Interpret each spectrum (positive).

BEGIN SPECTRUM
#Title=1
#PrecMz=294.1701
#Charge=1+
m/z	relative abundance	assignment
102.055	69	C4H8NO2+
177.076	26
234.149	22	C14H20NO2+ loss of C2H4O2
248.092	28
248.126	27
266.140	22	C14H20NO4+ loss of C2H4
276.088	47
276.126	40
276.161	36
294.171	999	C16H24NO4+ precursor
END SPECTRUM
Ion formula C16H24NO4+; adduct and structure open. tR 2.7 min.

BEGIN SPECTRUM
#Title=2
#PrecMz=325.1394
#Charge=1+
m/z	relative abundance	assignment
140.071	230	C7H10NO2+
205.085	112
261.118	107
262.107	122	C14H16NO4+ loss of CH5NO2
279.133	143
289.116	119
293.161	223
307.128	508	C15H19N2O5+ loss of H2O
308.112	187
325.140	999	C15H21N2O6+ precursor
END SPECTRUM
Ion formula C15H21N2O6+; adduct and structure open. tR 2.7 min.

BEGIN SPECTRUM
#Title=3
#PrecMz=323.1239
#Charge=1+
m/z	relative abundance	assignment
166.098	193
261.124	127	C14H17N2O3+ loss of CH2O3
263.104	312	C13H15N2O4+ loss of C2H4O2
273.124	111
277.117	223
287.102	120
291.135	102
305.113	651	C15H17N2O5+ loss of H2O
305.150	459
323.123	999	C15H19N2O6+ precursor
END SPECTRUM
Ion formula C15H19N2O6+; adduct and structure open. tR 2.7 min.

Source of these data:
Source given for the study: environmental samples
Acquired on: Q Exactive
Study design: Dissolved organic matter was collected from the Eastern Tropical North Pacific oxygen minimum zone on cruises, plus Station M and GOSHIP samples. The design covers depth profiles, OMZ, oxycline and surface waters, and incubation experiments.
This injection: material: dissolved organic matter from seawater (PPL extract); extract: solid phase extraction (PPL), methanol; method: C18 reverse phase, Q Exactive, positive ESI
Dataset: Lab ETNP 2017 and 2018
